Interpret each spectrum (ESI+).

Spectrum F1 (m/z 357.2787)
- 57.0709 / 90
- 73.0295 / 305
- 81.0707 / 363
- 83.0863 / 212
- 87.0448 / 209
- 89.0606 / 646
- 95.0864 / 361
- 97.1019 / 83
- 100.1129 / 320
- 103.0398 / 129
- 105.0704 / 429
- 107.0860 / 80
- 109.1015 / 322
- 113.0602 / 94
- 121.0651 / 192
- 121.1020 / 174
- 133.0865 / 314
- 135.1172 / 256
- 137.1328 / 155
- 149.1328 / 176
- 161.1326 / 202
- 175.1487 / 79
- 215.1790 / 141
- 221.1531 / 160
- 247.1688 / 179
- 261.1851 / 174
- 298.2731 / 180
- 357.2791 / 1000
Ion formula C24H37O2+; adduct and structure open. Estimated probability 1.00. Eluted at 15.9 min.
Peaks:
57.0709 C4H9+
73.0295 C3H5O2+
81.0707 C6H9+
83.0863 C6H11+
87.0448 C4H7O2+
95.0864 C7H11+
97.1019 C7H13+
105.0704 C8H9+
107.0860 C8H11+
109.1015 C8H13+
113.0602 C6H9O2+
121.0651 C8H9O+
121.1020 C9H13+
135.1172 C10H15+
137.1328 C10H17+
149.1328 C11H17+
161.1326 C12H17+
175.1487 C13H19+
261.1851 C17H25O2+
357.2791 precursor

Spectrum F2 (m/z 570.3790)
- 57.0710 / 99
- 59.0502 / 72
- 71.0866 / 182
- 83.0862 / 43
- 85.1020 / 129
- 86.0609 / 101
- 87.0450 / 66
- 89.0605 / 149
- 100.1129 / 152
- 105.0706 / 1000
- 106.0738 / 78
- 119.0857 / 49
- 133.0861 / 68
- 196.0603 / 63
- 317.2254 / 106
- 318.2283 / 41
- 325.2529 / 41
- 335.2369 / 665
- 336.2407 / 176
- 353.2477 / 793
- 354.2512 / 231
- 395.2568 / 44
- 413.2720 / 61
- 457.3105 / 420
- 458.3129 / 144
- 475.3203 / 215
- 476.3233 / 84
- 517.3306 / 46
Ion C34H52NO6+, likely [M+NH4]+ of C34H48O6; structure open. Class: Steroids and steroid derivatives. Estimated probability 0.99. Eluted at 15.9 min.
Peaks:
57.0710 C4H9+
59.0502 C3H7O+
71.0866 C5H11+
83.0862 C6H11+
85.1020 C6H13+
87.0450 C4H7O2+
105.0706 C8H9+
119.0857 C9H11+
196.0603 C9H10NO4+
325.2529 C23H33O+
335.2369 C24H31O+
353.2477 C24H33O2+
413.2720 C26H37O4+
457.3105 C32H41O2+
475.3203 C32H43O3+
517.3306 C34H45O4+

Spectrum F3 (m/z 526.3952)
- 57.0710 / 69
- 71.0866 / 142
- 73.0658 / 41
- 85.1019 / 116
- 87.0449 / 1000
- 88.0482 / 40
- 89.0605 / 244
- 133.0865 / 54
Ion C26H56NO9+, likely [M+NH4]+ of C26H52O9; structure open. Estimated probability 0.94. Eluted at 15.8 min.
Chance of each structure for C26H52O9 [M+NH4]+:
CCCCCCCCCCOCCOCCOCCOCCOCCOCCOCCOC(C)=O: 50%
other: 50%
Peaks:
57.0710 C4H9+
71.0866 C5H11+
73.0658 C4H9O+
85.1019 C6H13+
87.0449 C4H7O2+
89.0605 C4H9O2+
133.0865 C6H13O3+

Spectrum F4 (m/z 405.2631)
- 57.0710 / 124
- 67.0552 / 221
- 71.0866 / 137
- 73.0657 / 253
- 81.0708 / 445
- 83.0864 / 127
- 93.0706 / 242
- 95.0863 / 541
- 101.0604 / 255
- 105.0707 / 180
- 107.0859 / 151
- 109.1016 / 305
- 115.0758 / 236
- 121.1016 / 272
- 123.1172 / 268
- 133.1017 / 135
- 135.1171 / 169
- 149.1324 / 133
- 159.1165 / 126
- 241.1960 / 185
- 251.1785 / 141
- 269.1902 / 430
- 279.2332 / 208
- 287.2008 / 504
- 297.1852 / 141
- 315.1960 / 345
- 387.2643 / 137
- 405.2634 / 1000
Ion C24H37O5+, likely [M+H]+ of C24H36O5; structure open. Class: Prenol lipids. Estimated probability 0.89. Eluted at 15.8 min.
Peaks:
57.0710 C4H9+
67.0552 C5H7+
71.0866 C5H11+
73.0657 C4H9O+
81.0708 C6H9+
83.0864 C6H11+
93.0706 C7H9+
95.0863 C7H11+
101.0604 C5H9O2+
105.0707 C8H9+
107.0859 C8H11+
109.1016 C8H13+
115.0758 C6H11O2+
121.1016 C9H13+
123.1172 C9H15+
133.1017 C10H13+
135.1171 C10H15+
149.1324 C11H17+
159.1165 C12H15+
241.1960 C18H25+
269.1902 C19H25O+
279.2332 C18H31O2+
287.2008 C19H27O2+
315.1960 C20H27O3+
405.2634 precursor

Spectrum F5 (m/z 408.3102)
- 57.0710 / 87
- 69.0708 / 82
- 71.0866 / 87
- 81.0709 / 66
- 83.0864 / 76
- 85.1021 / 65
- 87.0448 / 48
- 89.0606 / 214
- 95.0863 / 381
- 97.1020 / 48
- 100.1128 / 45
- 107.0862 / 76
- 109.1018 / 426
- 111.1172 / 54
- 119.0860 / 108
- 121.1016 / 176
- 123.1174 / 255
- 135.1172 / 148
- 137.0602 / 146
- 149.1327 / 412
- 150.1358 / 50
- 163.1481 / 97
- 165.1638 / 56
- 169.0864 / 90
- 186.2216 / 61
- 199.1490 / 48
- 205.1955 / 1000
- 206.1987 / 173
Ion C24H42NO4+, likely [M+NH4]+ of C24H38O4; structure open. Estimated probability 0.99. Eluted at 16.2 min.
Peaks:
57.0710 C4H9+
69.0708 C5H9+
71.0866 C5H11+
81.0709 C6H9+
83.0864 C6H11+
85.1021 C6H13+
87.0448 C4H7O2+
95.0863 C7H11+
97.1020 C7H13+
107.0862 C8H11+
109.1018 C8H13+
111.1172 C8H15+
119.0860 C9H11+
121.1016 C9H13+
123.1174 C9H15+
135.1172 C10H15+
137.0602 C8H9O2+
149.1327 C11H17+
163.1481 C12H19+
165.1638 C12H21+
169.0864 C9H13O3+
186.2216 C12H28N+
199.1490 C15H19+
205.1955 C15H25+

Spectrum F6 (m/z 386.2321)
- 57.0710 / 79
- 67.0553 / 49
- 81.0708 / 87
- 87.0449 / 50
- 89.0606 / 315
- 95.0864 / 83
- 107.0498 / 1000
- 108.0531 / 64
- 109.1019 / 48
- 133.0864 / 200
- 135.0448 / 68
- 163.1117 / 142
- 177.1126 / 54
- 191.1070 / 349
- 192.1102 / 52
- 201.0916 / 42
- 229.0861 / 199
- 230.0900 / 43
Ion C23H32NO4+, likely [M+NH4]+ of C23H28O4; structure open. Class: Benzene and substituted derivatives. Estimated probability 0.94. Eluted at 15.8 min.
Chance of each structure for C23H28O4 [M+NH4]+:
CC(C)(C)c1cc(C=O)cc(Cc2cc(C=O)cc(C(C)(C)C)c2O)c1O: 10%
CC(C)(C)c1cc(Cc2cc(C=O)c(O)c(C(C)(C)C)c2)cc(C=O)c1O: 5%
other: 85%
Peaks:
57.0710 C4H9+
67.0553 C5H7+
81.0708 C6H9+
87.0449 C4H7O2+
95.0864 C7H11+
107.0498 C7H7O+
109.1019 C8H13+
135.0448 C8H7O2+
163.1117 C11H15O+
191.1070 C12H15O2+
201.0916 C13H13O2+
229.0861 C14H13O3+

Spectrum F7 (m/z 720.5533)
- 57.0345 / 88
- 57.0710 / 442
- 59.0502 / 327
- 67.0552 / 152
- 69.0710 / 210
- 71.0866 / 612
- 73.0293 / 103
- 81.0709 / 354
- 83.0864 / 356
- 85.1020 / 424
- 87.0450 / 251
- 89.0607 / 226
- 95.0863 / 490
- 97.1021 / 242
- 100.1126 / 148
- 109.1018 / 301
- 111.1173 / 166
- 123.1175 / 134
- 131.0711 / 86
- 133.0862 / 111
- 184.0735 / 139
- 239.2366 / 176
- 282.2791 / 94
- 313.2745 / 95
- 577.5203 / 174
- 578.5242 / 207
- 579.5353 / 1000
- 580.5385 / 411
Ion formula C39H79NO8P+; adduct and structure open. Class: Glycerophospholipids. Estimated probability 1.00. Eluted at 15.9 min.
Peaks:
57.0345 C3H5O+
57.0710 C4H9+
59.0502 C3H7O+
67.0552 C5H7+
69.0710 C5H9+
71.0866 C5H11+
73.0293 C3H5O2+
81.0709 C6H9+
83.0864 C6H11+
85.1020 C6H13+
87.0450 C4H7O2+
95.0863 C7H11+
97.1021 C7H13+
100.1126 C6H14N+
109.1018 C8H13+
111.1173 C8H15+
123.1175 C9H15+
131.0711 C6H11O3+
184.0735 C5H15NO4P+
239.2366 C16H31O+
282.2791 C18H36NO+
313.2745 C19H37O3+
577.5203 C37H69O4+
579.5353 C37H71O4+

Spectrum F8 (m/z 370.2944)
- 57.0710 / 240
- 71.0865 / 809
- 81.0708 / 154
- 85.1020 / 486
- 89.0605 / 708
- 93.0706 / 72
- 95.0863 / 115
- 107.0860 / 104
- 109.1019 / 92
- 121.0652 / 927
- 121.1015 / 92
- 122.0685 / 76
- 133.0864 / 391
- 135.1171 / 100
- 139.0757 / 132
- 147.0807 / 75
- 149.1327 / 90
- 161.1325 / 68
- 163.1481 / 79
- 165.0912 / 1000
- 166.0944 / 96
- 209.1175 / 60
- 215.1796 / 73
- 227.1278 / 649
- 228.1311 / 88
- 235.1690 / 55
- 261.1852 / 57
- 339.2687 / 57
Ion C21H40NO4+, likely [M+NH4]+ of C21H36O4; structure open. Class: Phenol ethers. Estimated probability 0.94. Eluted at 15.7 min.
Chance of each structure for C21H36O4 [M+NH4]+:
CCCCCCC(C)(C)c1ccc(OCCOCCOCCO)cc1: 30%
other: 70%
Peaks:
57.0710 C4H9+
71.0865 C5H11+
81.0708 C6H9+
85.1020 C6H13+
93.0706 C7H9+
95.0863 C7H11+
107.0860 C8H11+
109.1019 C8H13+
121.0652 C8H9O+
121.1015 C9H13+
135.1171 C10H15+
139.0757 C8H11O2+
147.0807 C10H11O+
149.1327 C11H17+
161.1325 C12H17+
163.1481 C12H19+
165.0912 C10H13O2+
227.1278 C12H19O4+

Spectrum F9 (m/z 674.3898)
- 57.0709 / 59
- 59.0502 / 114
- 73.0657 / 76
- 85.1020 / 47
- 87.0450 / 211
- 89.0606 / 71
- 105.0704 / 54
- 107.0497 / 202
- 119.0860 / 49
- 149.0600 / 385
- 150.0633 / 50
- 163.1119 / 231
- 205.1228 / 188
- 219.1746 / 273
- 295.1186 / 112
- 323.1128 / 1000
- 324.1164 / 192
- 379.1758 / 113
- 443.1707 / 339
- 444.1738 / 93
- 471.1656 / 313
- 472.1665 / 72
Ion C37H56NO10+, likely [M+NH4]+ of C37H52O10; structure open. Class: Benzene and substituted derivatives. Estimated probability 0.94. Eluted at 16.0 min.
Peaks:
57.0709 C4H9+
59.0502 C3H7O+
73.0657 C4H9O+
85.1020 C6H13+
87.0450 C4H7O2+
105.0704 C8H9+
107.0497 C7H7O+
119.0860 C9H11+
149.0600 C9H9O2+
163.1119 C11H15O+
205.1228 C13H17O2+
219.1746 C15H23O+
295.1186 C15H19O6+
323.1128 C16H19O7+
379.1758 C20H27O7+
443.1707 C24H27O8+

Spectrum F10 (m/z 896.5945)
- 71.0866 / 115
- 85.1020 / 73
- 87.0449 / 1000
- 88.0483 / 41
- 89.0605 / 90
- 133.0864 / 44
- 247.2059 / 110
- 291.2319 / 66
Ion C45H86NO16+, likely [M+NH4]+ of C45H82O16; structure open. Estimated probability 0.91. Eluted at 16.0 min.
Chance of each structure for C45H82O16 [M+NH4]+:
CCCCCCCCCc1ccc(OCCOCCOCCOCCOCCOCCOCCOCCOCCOCCOCCOCCOCCOCCOC(C)=O)cc1 (in silico): 22%
other: 78%
Peaks:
71.0866 C5H11+
85.1020 C6H13+
87.0449 C4H7O2+
89.0605 C4H9O2+
133.0864 C6H13O3+
247.2059 C17H27O+
291.2319 C19H31O2+

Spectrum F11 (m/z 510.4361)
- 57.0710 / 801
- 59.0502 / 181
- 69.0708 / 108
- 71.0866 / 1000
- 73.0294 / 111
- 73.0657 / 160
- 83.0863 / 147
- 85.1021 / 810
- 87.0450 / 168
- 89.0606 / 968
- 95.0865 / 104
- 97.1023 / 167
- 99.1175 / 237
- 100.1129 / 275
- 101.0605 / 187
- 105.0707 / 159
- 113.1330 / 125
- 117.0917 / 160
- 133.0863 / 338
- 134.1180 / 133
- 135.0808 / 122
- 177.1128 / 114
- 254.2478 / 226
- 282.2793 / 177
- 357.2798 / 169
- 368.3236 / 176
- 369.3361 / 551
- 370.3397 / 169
Ion formula C27H60NO7+; adduct and structure open. Class: Organooxygen compounds. Estimated probability 0.97. Eluted at 16.2 min.
Peaks:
57.0710 C4H9+
59.0502 C3H7O+
69.0708 C5H9+
71.0866 C5H11+
73.0294 C3H5O2+
73.0657 C4H9O+
83.0863 C6H11+
85.1021 C6H13+
87.0450 C4H7O2+
95.0865 C7H11+
97.1023 C7H13+
99.1175 C7H15+
101.0605 C5H9O2+
105.0707 C8H9+
113.1330 C8H17+
117.0917 C6H13O2+
135.0808 C9H11O+
254.2478 C16H32NO+

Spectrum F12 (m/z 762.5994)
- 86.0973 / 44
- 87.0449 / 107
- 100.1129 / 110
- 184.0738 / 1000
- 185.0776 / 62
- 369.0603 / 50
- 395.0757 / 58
PC 34:0, C42H84NO8P, [M+H]+; phosphatidylcholine by its class-specific fragments. Eluted at 16.2 min.
Peaks:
86.0973 C5H12N+
87.0449 C4H7O2+
100.1129 C6H14N+
184.0738 C5H15NO4P+

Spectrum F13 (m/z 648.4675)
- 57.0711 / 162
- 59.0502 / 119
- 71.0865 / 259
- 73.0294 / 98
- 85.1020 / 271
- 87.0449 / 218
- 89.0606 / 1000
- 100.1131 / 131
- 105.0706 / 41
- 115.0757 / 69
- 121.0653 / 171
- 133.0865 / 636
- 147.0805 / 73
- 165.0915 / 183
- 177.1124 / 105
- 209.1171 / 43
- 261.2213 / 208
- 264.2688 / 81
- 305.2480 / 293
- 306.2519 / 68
Ion formula C34H66NO10+; adduct and structure open. Class: Phenol ethers. Estimated probability 0.97. Eluted at 15.9 min.
Peaks:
59.0502 C3H7O+
71.0865 C5H11+
73.0294 C3H5O2+
85.1020 C6H13+
87.0449 C4H7O2+
105.0706 C8H9+
115.0757 C6H11O2+
121.0653 C8H9O+
147.0805 C10H11O+
165.0915 C10H13O2+
209.1171 C12H17O3+
261.2213 C18H29O+
264.2688 C18H34N+
305.2480 C20H33O2+

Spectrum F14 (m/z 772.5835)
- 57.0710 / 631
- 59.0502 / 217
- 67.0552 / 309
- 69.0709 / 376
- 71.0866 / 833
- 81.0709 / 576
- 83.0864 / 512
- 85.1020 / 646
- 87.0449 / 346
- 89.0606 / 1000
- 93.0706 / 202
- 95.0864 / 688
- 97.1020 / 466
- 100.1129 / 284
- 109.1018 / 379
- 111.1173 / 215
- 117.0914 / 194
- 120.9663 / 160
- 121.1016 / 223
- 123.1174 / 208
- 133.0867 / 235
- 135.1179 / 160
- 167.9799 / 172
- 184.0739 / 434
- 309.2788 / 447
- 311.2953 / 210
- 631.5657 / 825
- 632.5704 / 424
Ion formula C43H83NO8P+; adduct and structure open. Class: Glycerophospholipids. Estimated probability 0.92. Eluted at 16.2 min.
Peaks:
57.0710 C4H9+
59.0502 C3H7O+
67.0552 C5H7+
69.0709 C5H9+
71.0866 C5H11+
81.0709 C6H9+
83.0864 C6H11+
85.1020 C6H13+
87.0449 C4H7O2+
93.0706 C7H9+
95.0864 C7H11+
97.1020 C7H13+
100.1129 C6H14N+
109.1018 C8H13+
111.1173 C8H15+
117.0914 C6H13O2+
121.1016 C9H13+
123.1174 C9H15+
135.1179 C10H15+
184.0739 C5H15NO4P+
309.2788 C20H37O2+
311.2953 C20H39O2+
631.5657 C41H75O4+

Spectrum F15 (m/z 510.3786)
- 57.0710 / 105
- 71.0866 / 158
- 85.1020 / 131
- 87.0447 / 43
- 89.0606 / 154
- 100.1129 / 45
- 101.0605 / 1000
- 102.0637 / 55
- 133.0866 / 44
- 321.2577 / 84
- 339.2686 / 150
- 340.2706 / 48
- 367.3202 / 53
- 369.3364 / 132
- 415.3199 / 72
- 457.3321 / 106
Ion C29H52NO6+, likely [M+NH4]+ of C29H48O6; structure open. Class: Steroids and steroid derivatives. Estimated probability 0.96. Eluted at 15.8 min.
Peaks:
57.0710 C4H9+
71.0866 C5H11+
85.1020 C6H13+
87.0447 C4H7O2+
101.0605 C5H9O2+
367.3202 C23H43O3+
369.3364 C23H45O3+
457.3321 C29H45O4+

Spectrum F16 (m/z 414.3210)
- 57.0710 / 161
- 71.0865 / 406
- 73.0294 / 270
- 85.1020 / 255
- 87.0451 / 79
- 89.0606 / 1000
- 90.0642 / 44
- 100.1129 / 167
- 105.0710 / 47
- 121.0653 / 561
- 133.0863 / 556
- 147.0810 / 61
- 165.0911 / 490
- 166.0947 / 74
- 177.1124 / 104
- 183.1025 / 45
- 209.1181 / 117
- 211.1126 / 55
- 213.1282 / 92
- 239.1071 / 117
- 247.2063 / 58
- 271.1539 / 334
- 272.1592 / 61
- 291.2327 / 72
Ion formula C23H44NO5+; adduct and structure open. Estimated probability 1.00. Eluted at 16.0 min.
Peaks:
57.0710 C4H9+
71.0865 C5H11+
73.0294 C3H5O2+
85.1020 C6H13+
87.0451 C4H7O2+
105.0710 C8H9+
121.0653 C8H9O+
147.0810 C10H11O+
165.0911 C10H13O2+
183.1025 C10H15O3+
209.1181 C12H17O3+
211.1126 C15H15O+
213.1282 C15H17O+
271.1539 C14H23O5+

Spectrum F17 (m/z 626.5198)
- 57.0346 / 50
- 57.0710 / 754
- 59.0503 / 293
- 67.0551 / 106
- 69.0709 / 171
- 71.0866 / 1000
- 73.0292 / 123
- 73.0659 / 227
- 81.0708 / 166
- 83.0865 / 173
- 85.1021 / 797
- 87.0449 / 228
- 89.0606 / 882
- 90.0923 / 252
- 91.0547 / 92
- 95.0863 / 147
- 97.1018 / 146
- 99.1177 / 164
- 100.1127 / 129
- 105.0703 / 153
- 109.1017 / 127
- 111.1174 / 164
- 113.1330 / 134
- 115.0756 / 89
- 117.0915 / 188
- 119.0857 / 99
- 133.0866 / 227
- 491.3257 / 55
Ion formula C33H72NO9+; adduct and structure open. Class: Organooxygen compounds. Estimated probability 0.96. Eluted at 16.1 min.
Peaks:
57.0346 C3H5O+
57.0710 C4H9+
59.0503 C3H7O+
67.0551 C5H7+
69.0709 C5H9+
71.0866 C5H11+
73.0292 C3H5O2+
73.0659 C4H9O+
81.0708 C6H9+
83.0865 C6H11+
85.1021 C6H13+
87.0449 C4H7O2+
91.0547 C7H7+
95.0863 C7H11+
97.1018 C7H13+
99.1177 C7H15+
105.0703 C8H9+
109.1017 C8H13+
111.1174 C8H15+
113.1330 C8H17+
115.0756 C6H11O2+
117.0915 C6H13O2+
119.0857 C9H11+

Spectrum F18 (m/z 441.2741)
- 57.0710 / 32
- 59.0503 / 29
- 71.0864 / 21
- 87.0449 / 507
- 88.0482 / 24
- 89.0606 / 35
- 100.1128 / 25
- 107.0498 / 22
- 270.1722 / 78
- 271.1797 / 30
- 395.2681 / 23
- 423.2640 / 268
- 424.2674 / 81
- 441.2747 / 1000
Formula only (level 4): C26H36N2O4, [M+H]+. Eluted at 16.2 min.
Peaks:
57.0710 C4H9+
71.0864 C5H11+
87.0449 C4H7O2+
100.1128 C6H14N+
107.0498 C7H7O+
270.1722 C17H22N2O+•
423.2640 C26H35N2O3+
441.2747 precursor

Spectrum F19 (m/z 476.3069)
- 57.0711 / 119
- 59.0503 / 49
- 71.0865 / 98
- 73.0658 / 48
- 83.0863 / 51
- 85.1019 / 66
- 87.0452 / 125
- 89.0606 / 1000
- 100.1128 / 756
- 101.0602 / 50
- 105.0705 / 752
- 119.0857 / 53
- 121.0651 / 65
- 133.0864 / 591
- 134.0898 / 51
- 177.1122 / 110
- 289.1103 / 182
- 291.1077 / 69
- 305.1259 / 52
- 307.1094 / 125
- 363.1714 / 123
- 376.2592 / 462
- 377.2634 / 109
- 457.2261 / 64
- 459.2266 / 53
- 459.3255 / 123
Ion formula C20H46NO11+; adduct and structure open. Class: Organooxygen compounds. Estimated probability 0.91. Eluted at 15.9 min.
Peaks:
59.0503 C3H7O+
71.0865 C5H11+
73.0658 C4H9O+
83.0863 C6H11+
85.1019 C6H13+
87.0452 C4H7O2+
89.0606 C4H9O2+
101.0602 C5H9O2+
105.0705 C8H9+
119.0857 C9H11+
121.0651 C8H9O+
133.0864 C6H13O3+
177.1122 C8H17O4+

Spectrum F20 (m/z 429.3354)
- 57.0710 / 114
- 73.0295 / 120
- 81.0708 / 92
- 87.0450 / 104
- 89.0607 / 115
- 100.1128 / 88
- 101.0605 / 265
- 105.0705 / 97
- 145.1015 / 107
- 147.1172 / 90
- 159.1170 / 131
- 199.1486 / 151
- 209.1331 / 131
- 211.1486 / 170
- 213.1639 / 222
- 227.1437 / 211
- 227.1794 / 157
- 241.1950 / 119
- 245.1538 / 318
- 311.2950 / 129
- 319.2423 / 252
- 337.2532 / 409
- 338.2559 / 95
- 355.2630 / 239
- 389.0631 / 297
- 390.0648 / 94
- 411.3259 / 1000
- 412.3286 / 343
Ion formula C28H45O3+; adduct and structure open. Class: Steroids and steroid derivatives. Estimated probability 0.99. Eluted at 15.7 min.
Peaks:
57.0710 C4H9+
73.0295 C3H5O2+
81.0708 C6H9+
87.0450 C4H7O2+
101.0605 C5H9O2+
105.0705 C8H9+
145.1015 C11H13+
147.1172 C11H15+
159.1170 C12H15+
199.1486 C15H19+
209.1331 C16H17+
211.1486 C16H19+
213.1639 C16H21+
227.1437 C16H19O+
227.1794 C17H23+
241.1950 C18H25+
245.1538 C16H21O2+
311.2950 C20H39O2+
355.2630 C24H35O2+
411.3259 C28H43O2+

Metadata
Source: Fusarium fujikuroi
Mass spectrometer: Q Exactive
Study design: Fusarium fujikuroi was grown in high- or low-nitrogen ICI medium, with or without conditioned medium from Ralstonia solanacearum GMI1000 or its ralsolamycin-deficient ΔrmyA mutant. The study asks how the bacterial lipopeptide ralsolamycin changes fungal secondary metabolite production.
Treatment: unconditioned medium control
Material: culture extract
Medium: low-nitrogen ICI medium (6 mM NH4NO3)
Data set: Fusarium
